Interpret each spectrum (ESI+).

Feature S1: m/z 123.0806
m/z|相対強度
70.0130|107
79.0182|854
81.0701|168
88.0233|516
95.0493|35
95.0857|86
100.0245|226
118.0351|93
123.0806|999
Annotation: C8H11O+; most likely C8H10O as [M+H]+. No structure assigned. Confidence 0.99. It comes off at 10.5 min.
Possible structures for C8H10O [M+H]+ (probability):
4-Ethylphenol, CCc1ccc(O)cc1: 0.13
1-Phenylethanol, CC(O)c1ccccc1: 0.05
2-Methylbenzyl alcohol, Cc1ccccc1CO: 0.04
2,6-Xylenol, Cc1cccc(C)c1O: 0.03
other: 0.75
Peak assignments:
79.0182 = C5H3O+ (loss of C3H8)
81.0701 = C6H9+ (loss of C2H2O)
95.0493 = C6H7O+ (loss of C2H4)
95.0857 = C7H11+ (loss of CO)
123.0806 = C8H11O+ precursor

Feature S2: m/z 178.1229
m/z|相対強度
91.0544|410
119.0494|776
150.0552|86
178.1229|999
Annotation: Ion formula C11H16NO+; adduct and structure open. Confidence 1.00. It comes off at 10.4 min.
Possible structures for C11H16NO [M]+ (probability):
[(E)-2-(4-hydroxyphenyl)ethenyl]-trimethylazanium, C[N+](C)(C)C=Cc1ccc(O)cc1: 0.12
trimethyl(phenacyl)azanium, C[N+](C)(C)CC(=O)c1ccccc1: 0.10
trimethyl-(4-methylbenzoyl)azanium, Cc1ccc(C(=O)[N+](C)(C)C)cc1: 0.06
(2-formylphenyl)methyl-trimethylazanium, C[N+](C)(C)Cc1ccccc1C=O: 0.05
other: 0.67
Peak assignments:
91.0544 = C7H7+ (loss of C4H9NO)
119.0494 = C8H7O+ (loss of C3H9N)
178.1229 = C11H16NO+ precursor

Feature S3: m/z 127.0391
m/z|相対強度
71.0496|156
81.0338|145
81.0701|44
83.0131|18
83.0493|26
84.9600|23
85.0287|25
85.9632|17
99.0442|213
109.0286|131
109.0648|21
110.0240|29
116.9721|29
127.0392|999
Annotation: Ion formula C6H7O3+; adduct and structure open. Confidence 1.00. It comes off at 10.5 min.
Peak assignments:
71.0496 = C4H7O+ (loss of C2O2)
81.0338 = C5H5O+ (loss of CH2O2)
83.0131 = C4H3O2+ (loss of C2H4O)
83.0493 = C5H7O+ (loss of CO2)
85.0287 = C4H5O2+ (loss of C2H2O)
99.0442 = C5H7O2+ (loss of CO)
109.0286 = C6H5O2+ (loss of H2O)
127.0392 = C6H7O3+ precursor

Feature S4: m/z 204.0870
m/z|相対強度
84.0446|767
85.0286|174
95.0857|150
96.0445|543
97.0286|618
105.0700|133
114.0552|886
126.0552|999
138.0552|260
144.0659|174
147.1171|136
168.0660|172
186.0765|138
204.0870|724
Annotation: Ion formula C8H14NO5+; adduct and structure open. Likely class: Organooxygen compounds. Confidence 1.00. It comes off at 10.4 min.
Peak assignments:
84.0446 = C4H6NO+ (loss of C4H8O4)
85.0286 = C4H5O2+ (loss of C4H9NO3)
95.0857 = C7H11+ (loss of CH3NO5)
96.0445 = C5H6NO+ (loss of C3H8O4)
97.0286 = C5H5O2+ (loss of C3H9NO3)
114.0552 = C5H8NO2+ (loss of C3H6O3)
126.0552 = C6H8NO2+ (loss of C2H6O3)
138.0552 = C7H8NO2+ (loss of CH6O3)
144.0659 = C6H10NO3+ (loss of C2H4O2)
168.0660 = C8H10NO3+ (loss of 2 H2O)
186.0765 = C8H12NO4+ (loss of H2O)
204.0870 = C8H14NO5+ precursor

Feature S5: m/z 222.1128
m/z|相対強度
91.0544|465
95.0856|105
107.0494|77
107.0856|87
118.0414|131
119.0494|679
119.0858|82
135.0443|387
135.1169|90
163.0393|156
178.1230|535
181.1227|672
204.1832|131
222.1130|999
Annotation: Ion formula C12H16NO3+; adduct and structure open. Confidence 0.97. It comes off at 10.5 min.
Peak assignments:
91.0544 = C7H7+ (loss of C5H9NO3)
95.0856 = C7H11+ (loss of C5H5NO3)
107.0494 = C7H7O+ (loss of C5H9NO2)
107.0856 = C8H11+ (loss of C4H5NO3)
118.0414 = C8H6O+•
119.0494 = C8H7O+ (loss of C4H9NO2)
119.0858 = C9H11+ (loss of C3H5NO3)
135.0443 = C8H7O2+ (loss of C4H9NO)
135.1169 = C10H15+ (loss of C2HNO3)
163.0393 = C9H7O3+ (loss of C3H9N)
178.1230 = C11H16NO+ (loss of CO2)
222.1130 = C12H16NO3+ precursor

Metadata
Source given for the study: Solanum lycopersicum
Mass spectrometer: Q Exactive
Study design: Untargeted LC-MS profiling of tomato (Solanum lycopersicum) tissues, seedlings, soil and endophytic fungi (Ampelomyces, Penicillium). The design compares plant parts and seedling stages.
Extract: methanol-water (1:1)
Material: soil
Method: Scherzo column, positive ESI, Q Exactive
Project: Tomato Endophyte Positive Mode
Tags: Tomato, Endophyte
